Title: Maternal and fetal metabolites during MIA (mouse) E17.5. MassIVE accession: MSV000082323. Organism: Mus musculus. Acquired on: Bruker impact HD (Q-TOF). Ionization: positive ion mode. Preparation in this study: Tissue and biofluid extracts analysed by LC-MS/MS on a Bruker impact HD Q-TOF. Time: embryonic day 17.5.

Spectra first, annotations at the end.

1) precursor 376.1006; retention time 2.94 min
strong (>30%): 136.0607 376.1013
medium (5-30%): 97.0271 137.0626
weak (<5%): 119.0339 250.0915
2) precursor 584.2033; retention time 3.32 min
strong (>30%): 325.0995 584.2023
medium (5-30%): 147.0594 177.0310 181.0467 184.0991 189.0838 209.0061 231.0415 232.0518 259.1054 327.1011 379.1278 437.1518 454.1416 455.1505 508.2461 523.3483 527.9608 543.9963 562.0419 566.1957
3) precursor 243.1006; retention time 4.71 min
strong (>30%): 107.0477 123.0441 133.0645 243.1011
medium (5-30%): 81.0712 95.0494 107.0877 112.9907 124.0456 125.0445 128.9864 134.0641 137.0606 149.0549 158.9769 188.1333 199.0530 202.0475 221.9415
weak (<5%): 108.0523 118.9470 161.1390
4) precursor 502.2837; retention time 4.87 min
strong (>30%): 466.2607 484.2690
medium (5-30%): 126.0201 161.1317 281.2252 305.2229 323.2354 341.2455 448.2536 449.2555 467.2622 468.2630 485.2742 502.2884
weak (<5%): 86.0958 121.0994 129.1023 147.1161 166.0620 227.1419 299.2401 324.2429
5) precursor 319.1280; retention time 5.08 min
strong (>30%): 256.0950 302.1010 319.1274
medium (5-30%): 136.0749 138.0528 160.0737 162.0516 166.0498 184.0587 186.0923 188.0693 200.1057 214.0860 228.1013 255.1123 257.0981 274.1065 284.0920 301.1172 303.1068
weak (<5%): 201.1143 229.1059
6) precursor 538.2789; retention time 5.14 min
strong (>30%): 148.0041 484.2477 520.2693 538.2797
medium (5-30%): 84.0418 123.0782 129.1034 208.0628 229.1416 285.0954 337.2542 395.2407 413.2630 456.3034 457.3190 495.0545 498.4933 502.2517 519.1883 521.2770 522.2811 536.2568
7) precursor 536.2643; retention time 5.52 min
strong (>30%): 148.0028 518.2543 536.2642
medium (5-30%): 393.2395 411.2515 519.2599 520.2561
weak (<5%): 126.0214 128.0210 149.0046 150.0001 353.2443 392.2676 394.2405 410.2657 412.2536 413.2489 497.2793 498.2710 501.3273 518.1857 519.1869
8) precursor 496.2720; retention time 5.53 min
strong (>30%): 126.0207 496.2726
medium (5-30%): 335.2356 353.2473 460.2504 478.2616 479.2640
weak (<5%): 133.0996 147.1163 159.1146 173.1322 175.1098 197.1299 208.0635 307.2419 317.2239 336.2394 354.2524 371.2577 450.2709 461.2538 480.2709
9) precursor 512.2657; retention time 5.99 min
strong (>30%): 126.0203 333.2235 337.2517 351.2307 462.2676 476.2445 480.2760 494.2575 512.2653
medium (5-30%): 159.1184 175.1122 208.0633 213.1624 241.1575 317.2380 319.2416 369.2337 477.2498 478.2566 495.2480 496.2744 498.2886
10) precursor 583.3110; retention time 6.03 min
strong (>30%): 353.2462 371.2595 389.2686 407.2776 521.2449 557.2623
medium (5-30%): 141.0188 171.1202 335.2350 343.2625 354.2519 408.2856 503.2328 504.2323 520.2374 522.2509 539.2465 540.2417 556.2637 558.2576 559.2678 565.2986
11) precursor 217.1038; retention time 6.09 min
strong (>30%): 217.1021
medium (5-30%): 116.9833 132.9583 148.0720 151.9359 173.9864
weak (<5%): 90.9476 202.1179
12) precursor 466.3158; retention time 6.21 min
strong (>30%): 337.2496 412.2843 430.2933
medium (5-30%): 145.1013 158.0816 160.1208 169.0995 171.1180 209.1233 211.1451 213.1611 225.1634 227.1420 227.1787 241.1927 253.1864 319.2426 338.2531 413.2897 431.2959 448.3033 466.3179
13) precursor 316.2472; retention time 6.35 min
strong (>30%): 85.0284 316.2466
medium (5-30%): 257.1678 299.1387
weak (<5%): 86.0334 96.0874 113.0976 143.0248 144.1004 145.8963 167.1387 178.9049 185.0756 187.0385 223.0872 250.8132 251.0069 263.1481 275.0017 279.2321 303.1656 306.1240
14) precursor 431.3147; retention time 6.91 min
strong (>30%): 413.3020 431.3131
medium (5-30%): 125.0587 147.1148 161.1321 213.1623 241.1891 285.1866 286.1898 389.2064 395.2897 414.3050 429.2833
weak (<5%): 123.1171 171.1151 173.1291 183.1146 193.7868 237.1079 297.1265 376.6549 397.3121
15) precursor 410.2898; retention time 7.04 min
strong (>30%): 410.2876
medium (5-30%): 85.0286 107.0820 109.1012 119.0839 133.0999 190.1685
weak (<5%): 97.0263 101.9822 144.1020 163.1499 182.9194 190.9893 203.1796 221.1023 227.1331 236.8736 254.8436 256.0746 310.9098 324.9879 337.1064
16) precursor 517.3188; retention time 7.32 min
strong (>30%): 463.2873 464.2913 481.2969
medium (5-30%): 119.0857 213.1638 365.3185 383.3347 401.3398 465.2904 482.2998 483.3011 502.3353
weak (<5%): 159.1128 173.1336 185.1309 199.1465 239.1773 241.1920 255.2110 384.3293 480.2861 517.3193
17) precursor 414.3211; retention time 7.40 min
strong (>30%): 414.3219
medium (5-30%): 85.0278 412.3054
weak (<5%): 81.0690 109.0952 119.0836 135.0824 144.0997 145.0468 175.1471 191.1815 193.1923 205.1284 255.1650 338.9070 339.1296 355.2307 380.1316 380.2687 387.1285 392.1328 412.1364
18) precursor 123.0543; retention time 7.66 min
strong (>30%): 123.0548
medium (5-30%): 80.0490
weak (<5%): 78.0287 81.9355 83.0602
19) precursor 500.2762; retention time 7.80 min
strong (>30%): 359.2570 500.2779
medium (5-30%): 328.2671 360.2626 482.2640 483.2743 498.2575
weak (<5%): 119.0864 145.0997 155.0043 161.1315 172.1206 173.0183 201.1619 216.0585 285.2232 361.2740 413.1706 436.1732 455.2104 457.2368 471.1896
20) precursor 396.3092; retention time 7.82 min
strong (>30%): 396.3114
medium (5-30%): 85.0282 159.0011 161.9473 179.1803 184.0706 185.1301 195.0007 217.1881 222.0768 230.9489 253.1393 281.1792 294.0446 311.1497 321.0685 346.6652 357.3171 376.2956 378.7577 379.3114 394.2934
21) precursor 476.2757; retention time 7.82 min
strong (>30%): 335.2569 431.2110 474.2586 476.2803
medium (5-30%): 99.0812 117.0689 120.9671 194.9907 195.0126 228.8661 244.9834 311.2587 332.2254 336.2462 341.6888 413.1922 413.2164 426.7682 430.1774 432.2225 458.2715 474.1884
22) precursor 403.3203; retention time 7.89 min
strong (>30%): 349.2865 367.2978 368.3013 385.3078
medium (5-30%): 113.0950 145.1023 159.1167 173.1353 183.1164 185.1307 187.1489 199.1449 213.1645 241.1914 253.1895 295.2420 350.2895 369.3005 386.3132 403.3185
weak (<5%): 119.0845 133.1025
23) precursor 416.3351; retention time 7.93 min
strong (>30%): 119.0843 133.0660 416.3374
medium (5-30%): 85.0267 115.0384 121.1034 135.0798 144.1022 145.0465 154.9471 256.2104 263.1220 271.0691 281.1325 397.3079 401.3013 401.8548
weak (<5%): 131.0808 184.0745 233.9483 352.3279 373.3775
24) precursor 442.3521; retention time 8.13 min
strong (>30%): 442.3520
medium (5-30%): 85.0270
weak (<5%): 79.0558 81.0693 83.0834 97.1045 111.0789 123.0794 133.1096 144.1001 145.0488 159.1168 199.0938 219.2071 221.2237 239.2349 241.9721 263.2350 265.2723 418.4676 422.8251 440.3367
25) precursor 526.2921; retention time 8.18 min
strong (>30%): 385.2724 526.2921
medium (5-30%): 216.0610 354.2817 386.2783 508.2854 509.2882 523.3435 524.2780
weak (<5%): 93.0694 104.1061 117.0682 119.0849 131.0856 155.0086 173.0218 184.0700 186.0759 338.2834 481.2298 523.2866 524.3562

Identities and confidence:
1 (376.1006): C12H19N5O7P+; most likely C12H18N5O7P as [M+H]+. No structure assigned.
Ranked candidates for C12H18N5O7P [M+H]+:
CCOP(=O)(O)OCC1OC(n2cnc3c(N)ncnc32)C(O)C1O 26%
not listed 74%
Assigned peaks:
m/z 376.1013 precursor
m/z 97.0271 C5H5O2+
2 (584.2033): Formula only (level 4): C27H27F2N7O6, [M+H]+.
Assigned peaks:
m/z 584.2023 precursor
m/z 566.1957 C27H26F2N7O5+ loss of H2O
m/z 259.1054 C14H15N2O3+
m/z 232.0518 C8H8F2N3O3+
m/z 147.0594 C10H8F+
3 (243.1006): Ion formula C15H15O3+; adduct and structure open. May be an in-source fragment.
Assigned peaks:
m/z 243.1011 precursor
m/z 133.0645 C9H9O+
m/z 123.0441 C7H7O2+
m/z 107.0477 C7H7O+
m/z 95.0494 C6H7O+
4 (502.2837): C25H44NO7S+; most likely C25H43NO7S as [M+H]+. No structure assigned.
Ranked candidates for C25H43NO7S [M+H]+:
CC(CC(=O)NCCS(=O)(=O)O)C1CCC2C3C(O)C(O)C4CC(O)CCC4(C)C3CCC12C (in silico) 14%
CC(CC(=O)NCCS(=O)(=O)O)C1CCC2C3C(O)CC4CC(O)CCC4(C)C3CC(O)C12C 6%
not listed 80%
Assigned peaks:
m/z 484.2690 C25H42NO6S+ loss of H2O
m/z 466.2607 C25H40NO5S+ loss of 2 H2O
m/z 341.2455 C23H33O2+
m/z 323.2354 C23H31O+
m/z 299.2401 C18H35OS+
m/z 161.1317 C12H17+
5 (319.1280): Ion formula C16H19N2O5+; adduct and structure open.
Assigned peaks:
m/z 319.1274 precursor
m/z 302.1010 C16H16NO5+ loss of NH3
m/z 301.1172 C16H17N2O4+ loss of H2O
m/z 274.1065 C15H16NO4+ loss of CH3NO
m/z 256.0950 C15H14NO3+ loss of CH5NO2
m/z 255.1123 C15H15N2O2+ loss of CH2O2 + H2O
m/z 228.1013 C14H14NO2+ loss of C2H5NO3
m/z 214.0860 C13H12NO2+
m/z 200.1057 C13H14NO+
m/z 188.0693 C11H10NO2+
m/z 184.0587 C8H10NO4+
m/z 166.0498 C8H8NO3+
m/z 136.0749 C8H10NO+
6 (538.2789): Ion formula C26H45NNaO7S+; adduct and structure open. Class: Steroids and steroid derivatives.
Ranked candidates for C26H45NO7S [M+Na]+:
Taurocholic acid, CC(CCC(=O)NCCS(=O)(=O)O)C1CCC2C3C(O)CC4CC(O)CCC4(C)C3CC(O)C12C 7%
taurohyocholic acid, CC(CCC(=O)NCCS(=O)(=O)O)C1CCC2C3C(O)C(O)C4CC(O)CCC4(C)C3CCC12C 6%
not listed 87%
Assigned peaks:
m/z 538.2797 precursor
m/z 521.2770 C26H44NNaO6S+•
m/z 520.2693 C26H43NNaO6S+ loss of H2O
m/z 413.2630 C24H38NaO4+
m/z 395.2407 C22H35O6+
m/z 337.2542 C21H37OS+
m/z 285.0954 C13H17O7+
m/z 229.1416 C12H21O4+
m/z 208.0628 C7H14NO4S+
m/z 148.0041 C2H7NNaO3S+
m/z 123.0782 C6H12NaO+
m/z 84.0418 C2H7NNaO+
7 (536.2643): Ion formula C26H43NNaO7S+; adduct and structure open. Class: Steroids and steroid derivatives.
Assigned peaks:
m/z 536.2642 precursor
m/z 518.2543 C26H41NNaO6S+ loss of H2O
m/z 411.2515 C21H40NaO4S+
8 (496.2720): Ion formula C26H42NO6S+; adduct and structure open.
Assigned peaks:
m/z 496.2726 precursor
m/z 478.2616 C26H40NO5S+ loss of H2O
m/z 460.2504 C26H38NO4S+ loss of 2 H2O
m/z 335.2356 C24H31O+
m/z 317.2239 C24H29+
m/z 307.2419 C23H31+
m/z 208.0635 C7H14NO4S+
m/z 173.1322 C13H17+
m/z 147.1163 C11H15+
m/z 133.0996 C10H13+
m/z 126.0207 C2H8NO3S+
9 (512.2657): Ion formula C26H42NO7S+; adduct and structure open.
Assigned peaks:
m/z 512.2653 precursor
m/z 476.2445 C26H38NO5S+ loss of 2 H2O
m/z 351.2307 C24H31O2+
m/z 337.2517 C24H33O+
m/z 333.2235 C21H33OS+
m/z 319.2416 C24H31+
m/z 241.1575 C17H21O+
m/z 213.1624 C16H21+
m/z 208.0633 C7H14NO4S+
m/z 126.0203 C2H8NO3S+
10 (583.3110): Ion formula C30H47O11+; adduct and structure open.
Assigned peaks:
m/z 565.2986 C30H45O10+ loss of H2O
m/z 539.2465 C27H39O11+ loss of C3H8
m/z 408.2856 C24H40O5+•
m/z 407.2776 C24H39O5+
m/z 389.2686 C24H37O4+
m/z 353.2462 C24H33O2+
m/z 343.2625 C23H35O2+
11 (217.1038): Unassigned.
12 (466.3158): Tentative: glycocholic acid (C26H43NO6, [M+H]+), CC(CCC(=O)NCC(=O)O)C1CCC2C3C(O)CC4CC(O)CCC4(C)C3CC(O)C12C, or a close isomer.
Assigned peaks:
m/z 466.3179 precursor
m/z 448.3033 C26H42NO5+ loss of H2O
m/z 430.2933 C26H40NO4+ loss of 2 H2O
m/z 412.2843 C26H38NO3+ loss of 3 H2O
m/z 337.2496 C24H33O+
m/z 241.1927 C18H25+
m/z 227.1787 C17H23+
m/z 227.1420 C16H19O+
m/z 225.1634 C17H21+
m/z 169.0995 C13H13+
13 (316.2472): Ion formula C17H34NO4+; adduct and structure open.
Assigned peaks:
m/z 316.2466 precursor
m/z 144.1004 C7H14NO2+
m/z 85.0284 C4H5O2+
14 (431.3147): Ion formula C27H43O4+; adduct and structure open.
Assigned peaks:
m/z 431.3131 precursor
m/z 413.3020 C27H41O3+ loss of H2O
m/z 213.1623 C16H21+
m/z 161.1321 C12H17+
m/z 125.0587 C7H9O2+
m/z 123.1171 C9H15+
15 (410.2898): Level 3: CAR 16:3;O | C23H39NO5 | [M+H]+.
Assigned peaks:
m/z 410.2876 precursor
m/z 144.1020 C7H14NO2+
m/z 133.0999 C10H13+
m/z 109.1012 C8H13+
m/z 101.9822 C2NO4+
m/z 85.0286 C4H5O2+
16 (517.3188): C27H49O7S+; most likely C27H48O7S as [M+H]+. No structure assigned.
Ranked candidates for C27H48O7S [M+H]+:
CC(CCCC(C)C1CCC2C3C(O)CC4CC(O)CCC4(C)C3CC(O)C12C)COS(=O)(=O)O (in silico) 11%
not listed 89%
Assigned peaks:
m/z 517.3193 precursor
m/z 481.2969 C27H45O5S+ loss of 2 H2O
m/z 463.2873 C27H43O4S+ loss of 3 H2O
m/z 213.1638 C16H21+
m/z 199.1465 C15H19+
m/z 119.0857 C9H11+
17 (414.3211): CAR 16:1;O, C23H43NO5, [M+H]+; acylcarnitine by its class-specific fragments.
Assigned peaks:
m/z 414.3219 precursor
m/z 175.1471 C13H19+
m/z 85.0278 C4H5O2+
m/z 81.0690 C6H9+
18 (123.0543): C6H7N2O+; most likely C6H6N2O as [M+H]+. No structure assigned.
Ranked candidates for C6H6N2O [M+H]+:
Nicotinamide, NC(=O)c1cccnc1 10%
Isonicotinamide, NC(=O)c1ccncc1 9%
not listed 81%
Assigned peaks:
m/z 123.0548 precursor
m/z 80.0490 C5H6N+ loss of HNCO
19 (500.2762): Fragments are those of a lysophosphatidylethanolamine. Mass fits LPE 20:5, C25H42NO7P, as [M+H]+.
Assigned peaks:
m/z 500.2779 precursor
m/z 483.2743 C25H42NO6P+•
m/z 482.2640 C25H41NO6P+ loss of H2O
m/z 413.1706 C20H30O7P+ loss of C5H13N
m/z 359.2570 C23H35O3+
m/z 201.1619 C15H21+
m/z 161.1315 C12H17+
m/z 145.0997 C11H13+
20 (396.3092): Not annotated.
21 (476.2757): [M+H]+ of LPE 18:3, C23H42NO7P (rule-based lipid annotation).
Assigned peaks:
m/z 476.2803 precursor
m/z 335.2569 C21H35O3+
m/z 311.2587 C22H33N+•
m/z 120.9671 C2H2O4P+
m/z 117.0689 C9H9+
22 (403.3203): Ion formula C26H43O3+; adduct and structure open. Another ion of the same compound would help confirm this.
Assigned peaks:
m/z 403.3185 precursor
m/z 385.3078 C26H41O2+ loss of H2O
m/z 367.2978 C26H39O+ loss of 2 H2O
m/z 349.2865 C26H37+ loss of 3 H2O
m/z 185.1307 C14H17+
m/z 183.1164 C14H15+
m/z 159.1167 C12H15+
m/z 119.0845 C9H11+
m/z 113.0950 C7H13O+
23 (416.3351): Level 3: CAR 16:0;O | C23H45NO5 | [M+H]+.
Assigned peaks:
m/z 416.3374 precursor
m/z 135.0798 C9H11O+
m/z 119.0843 C9H11+
m/z 115.0384 C5H7O3+
24 (442.3521): Lipid: CAR 18:1;O (C25H47NO5, [M+H]+). Only the carbons, unsaturation and extra oxygens of the chain are known.
Assigned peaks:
m/z 442.3520 precursor
m/z 263.2350 C18H31O+
m/z 239.2349 C16H31O+
m/z 159.1168 C12H15+
m/z 145.0488 C6H9O4+
m/z 123.0794 C8H11O+
m/z 111.0789 C7H11O+
m/z 81.0693 C6H9+
25 (526.2921): Ion formula C27H45NO7P+; adduct and structure open. Class: Glycerophospholipids.
Assigned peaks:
m/z 526.2921 precursor
m/z 385.2724 C25H37O3+
m/z 338.2834 C24H36N+
m/z 216.0610 C5H15NO6P+
m/z 186.0759 C8H12NO4+
m/z 131.0856 C10H11+
m/z 119.0849 C9H11+
m/z 104.1061 C5H14NO+
m/z 93.0694 C7H9+
